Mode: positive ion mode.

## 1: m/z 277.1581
56.050/37.38 <C3H6N+>
61.011/9.39 <C2H5S+>
72.081/7.15 <C4H10N+>
74.024/8.86 <C2H4NO2+>
74.060/7.27 <C3H8NO+>
81.070/7.86 <C6H9+>
86.097/41.16 <C5H12N+>
104.053/100.00 <C4H10NS+>
120.081/14.34 <C8H10N+>
121.065/7.17 <C8H9O+>
146.118/57.91 <C7H16NO2+>
149.096/18.86 <C10H13O+>
180.102/7.48 <C10H14NO2+ (C2H11NOS lost)>
205.122/7.68
213.163/9.34
229.155/8.14 <C11H21N2O3+ (CH4S lost)>
231.175/7.31
259.131/9.92
ID: Ion C12H25N2O3S+, likely [M+H]+ of C12H24N2O3S; structure open. Likely class: Carboxylic acids and derivatives. Estimated probability 0.94. RT 150 s.
Ranked candidates for C12H24N2O3S [M+H]+: COC(=O)C(CC(C)C)NC(=O)C(N)CCSC (in silico), p=0.18; not listed, p=0.82

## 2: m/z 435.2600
70.065/38.23 <C4H8N+>
72.081/67.53 <C4H10N+>
84.081/14.75 <C5H10N+>
86.097/100.00 <C5H12N+>
88.039/33.03 <C3H6NO2+>
104.053/8.64
110.071/8.17 <C5H8N3+>
120.081/26.20 <C8H10N+>
129.102/20.41 <C6H13N2O+>
136.076/8.12 <C8H10NO+>
143.118/11.00 <C7H15N2O+>
166.086/10.46 <C9H12NO2+>
171.113/10.49 <C8H15N2O2+>
185.165/26.51 <C10H21N2O+>
213.159/11.36 <C11H21N2O2+>
322.174/14.94 <C16H24N3O4+>
348.124/13.54
435.262/27.17 <C22H35N4O5+ (precursor)>
ID: Ion C22H35N4O5+, likely [M+H]+ of C22H34N4O5; structure open. Estimated probability 0.97. RT 150 s.

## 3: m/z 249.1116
56.965/4.22
95.086/3.59 <C7H11+>
105.070/4.74 <C8H9+>
129.070/6.76 <C10H9+>
131.085/11.30 <C10H11+>
143.086/3.51 <C11H11+>
159.081/21.37 <C11H11O+ (C3H6O3 lost)>
161.096/21.18 <C11H13O+ (C3H4O3 lost)>
171.080/4.25 <C12H11O+ (C2H6O3 lost)>
187.075/15.06 <C12H11O2+ (C2H6O2 lost)>
189.091/8.29 <C12H13O2+ (C2H4O2 lost)>
202.134/3.85
203.066/4.14
203.143/3.66
204.078/7.71 <C12H12O3+•>
231.102/7.06 <C14H15O3+ (H2O lost)>
231.138/4.73
249.112/100.00 <C14H17O4+ (precursor)>
ID: The ion is C14H17O4+. Estimated probability 0.94. RT 150 s.

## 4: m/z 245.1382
55.055/22.18 <C4H7+>
57.034/14.75 <C3H5O+>
67.055/13.77 <C5H7+>
79.055/10.08 <C6H7+>
81.070/11.24 <C6H9+>
83.086/25.20 <C6H11+>
86.097/18.52
97.101/81.93 <C7H13+>
107.086/24.57 <C8H11+>
125.096/100.00 <C8H13O+>
126.099/9.50
135.080/9.68 <C9H11O+>
171.102/20.41 <C9H15O3+ (C3H6O2 lost)>
189.112/81.54 <C9H17O4+ (C3H4O lost)>
190.116/8.84
191.107/9.60 <C12H15O2+ (3 H2O lost)>
227.128/41.75 <C12H19O4+ (H2O lost)>
245.138/72.56 <C12H21O5+ (precursor)>
ID: Level 4: C12H21O5+. RT 157 s.

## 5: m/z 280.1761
55.055/5.70 <C4H7+>
57.070/8.48 <C4H9+>
69.070/6.92 <C5H9+>
86.097/100.00
87.100/5.51
97.101/15.23 <C7H13+>
107.086/7.60 <C8H11+>
120.081/8.69
125.096/23.60 <C8H13O+>
149.023/34.59
166.086/8.06 <C9H12NO2+>
171.102/7.93 <C9H15O3+>
189.112/34.20 <C9H17O4+ (C3H9NO2 lost)>
227.128/48.95 <C12H19O4+ (2 H2O + NH3 lost)>
228.132/8.97
245.138/42.46 <C12H21O5+ (H2O + NH3 lost)>
246.141/6.98
263.164/6.34
ID: The ion is C12H26NO6+. Estimated probability 1.00. RT 159 s.

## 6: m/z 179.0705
55.018/26.32 <C3H3O+>
56.965/19.31
58.066/5.66
91.054/13.56 <C7H7+ benzyl/tropylium>
95.049/4.06 <C6H7O+ (C4H4O2 lost)>
97.991/9.71
105.070/16.22 <C8H9+ (C2H2O3 lost)>
116.002/6.03
119.049/39.26 <C8H7O+ (C2H4O2 lost)>
119.086/4.20
120.053/4.53
133.065/20.18 <C9H9O+ (CH2O2 lost)>
133.101/4.87
147.044/100.00 <C9H7O2+ coumaroyl acylium>
148.047/11.98
161.060/62.55 <C10H9O2+ (H2O lost)>
162.063/7.86
179.070/70.41 <C10H11O3+ (precursor)>
ID: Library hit: Coniferyl aldehyde; C10H10O3; [M+H]+; COc1cc(C=CC=O)ccc1O. (Phenols). RT 160 s.

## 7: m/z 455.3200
70.065/70.07 <C4H8N+>
72.081/4.03 <C4H10N+>
84.081/4.07 <C5H10N+>
86.097/32.13 <C5H12N+>
116.071/2.31
120.081/3.71
180.102/3.01
183.149/2.93
199.180/11.36 <C11H23N2O+>
227.176/6.11 <C12H23N2O2+>
229.155/100.00 <C11H21N2O3+>
230.159/11.80
ID: The ion is C23H43N4O5+. Likely class: Polypeptides. Estimated probability 1.00. RT 167 s.

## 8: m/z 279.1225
57.070/9.44 <C4H9+>
95.086/7.03 <C7H11+>
119.086/7.72 <C9H11+>
120.081/6.76
121.101/6.84 <C9H13+>
124.076/15.49
147.044/33.89 <C9H7O2+>
149.023/45.31 <C8H5O3+>
165.055/100.00 <C9H9O3+>
197.096/8.62 <C14H13O+ (CH6O4 lost)>
215.108/13.39 <C14H15O2+ (CH2O2 + H2O lost)>
215.144/7.03
215.180/29.22
243.101/20.30 <C15H15O3+ (2 H2O lost)>
261.112/35.50 <C15H17O4+ (H2O lost)>
261.147/23.28
262.114/7.97
279.121/39.06 <C15H19O5+ (precursor)>
ID: Ion C15H19O5+, likely [M+H]+ of C15H18O5; structure open. Estimated probability 0.95. RT 170 s.

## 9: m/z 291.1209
56.965/22.47
71.050/30.57 <C4H7O+>
81.070/44.51 <C6H9+>
95.086/36.30 <C7H11+>
99.044/83.15 <C5H7O2+>
105.070/29.47 <C8H9+>
107.086/24.79 <C8H11+>
109.101/22.12 <C8H13+>
117.055/31.76 <C5H9O3+>
119.086/21.80 <C9H11+>
123.080/22.84 <C8H11O+>
147.117/20.31 <C11H15+>
175.112/30.20 <C12H15O+>
221.153/25.05
227.143/30.18
273.110/47.46 <C14H18NaO4+ (H2O lost)>
273.185/23.47
291.121/100.00 <C14H20NaO5+ (precursor)>
ID: Ion C14H20NaO5+, likely [M+Na]+ of C14H20O5; structure open. Estimated probability 0.95. RT 176 s.

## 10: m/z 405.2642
81.070/24.57 <C6H9+>
93.070/23.82 <C7H9+>
95.086/35.62 <C7H11+>
107.086/24.19 <C8H11+>
119.086/24.13 <C9H11+>
133.101/23.85 <C10H13+>
145.101/23.71 <C11H13+>
147.117/22.67 <C11H15+>
157.101/24.87 <C12H13+>
159.117/22.58 <C12H15+>
175.112/24.18 <C12H15O+>
333.223/26.49
351.232/61.77 <C24H31O2+ (3 H2O lost)>
368.231/27.34
369.243/85.50 <C24H33O3+ (2 H2O lost)>
387.253/100.00 <C24H35O4+ (H2O lost)>
388.257/28.37
405.265/56.64 <C24H37O5+ (precursor)>
ID: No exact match. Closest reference: Digitoxigenin, CC12CCC(O)CC1CCC1C2CCC2(C)C(C3=CC(=O)OC3)CCC12O ([M+H]+ 375.2530), shifted by +30.0106 (+CH2O). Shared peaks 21, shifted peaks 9. Likely C24H36O5, observed as [M+H]+. The scaffold is a hypothesis. RT 202 s.

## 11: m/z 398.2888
81.070/40.94 <C6H9+>
95.086/35.28 <C7H11+>
107.086/34.03 <C8H11+>
109.101/52.93 <C8H13+>
119.086/25.90 <C9H11+>
121.101/33.37 <C9H13+>
145.101/32.91 <C11H13+>
147.117/30.18 <C11H15+>
157.101/27.98 <C12H13+>
159.117/37.92 <C12H15+>
253.195/53.47 <C19H25+>
269.190/25.88 <C19H25O+>
271.205/35.96 <C19H27O+>
299.200/35.94 <C20H27O2+ (C2H13NO3 lost)>
299.237/50.00 <C21H31O+ (CH9NO4 lost)>
327.232/100.00 <C22H31O2+ (H9NO3 lost)>
345.243/45.14 <C22H33O3+ (2 H2O + NH3 lost)>
379.299/33.91
ID: Ion C22H40NO5+, likely [M+NH4]+ of C22H36O5; structure open. Estimated probability 0.97. RT 204 s.
Ranked candidates for C22H36O5 [M+NH4]+: Dinorhyocholic acid, CC(C(=O)O)C1CCC2C3C(O)C(O)C4CC(O)CCC4(C)C3CCC12C, p=0.11; Dinoravicholic acid, CC(C(=O)O)C1C(O)CC2C3C(O)CC4CC(O)CCC4(C)C3CCC21C, p=0.07; CC(C(=O)O)C1CCC2C3CCC4CC(O)(O)CCC4(C)C3CC(O)C12C, p=0.04; not listed, p=0.78

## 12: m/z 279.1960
81.070/37.45 <C6H9+>
83.086/4.55 <C6H11+>
95.086/5.25 <C7H11+>
121.101/6.27 <C9H13+>
133.101/16.24 <C10H13+>
147.117/4.88 <C11H15+>
149.024/15.38
149.133/8.69 <C11H17+>
151.112/8.89 <C10H15O+>
159.117/20.17 <C12H15+>
179.107/7.87 <C11H15O2+>
215.180/100.00 <C16H23+ (CH2O2 + H2O lost)>
216.183/21.24
225.164/6.77 <C17H21+ (3 H2O lost)>
233.191/7.06 <C16H25O+ (CH2O2 lost)>
243.174/15.31 <C17H23O+ (2 H2O lost)>
261.185/42.50 <C17H25O2+ (H2O lost)>
262.188/8.89
ID: Ion C17H27O3+, likely [M+H]+ of C17H26O3; structure open. Estimated probability 0.75. RT 212 s.

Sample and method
Sample origin: Rattus norvegicus
Instrument: Q Exactive
Study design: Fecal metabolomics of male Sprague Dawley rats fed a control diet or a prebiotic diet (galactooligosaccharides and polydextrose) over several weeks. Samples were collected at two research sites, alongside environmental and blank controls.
Material: feces
Project: ONR RatStudy
Repository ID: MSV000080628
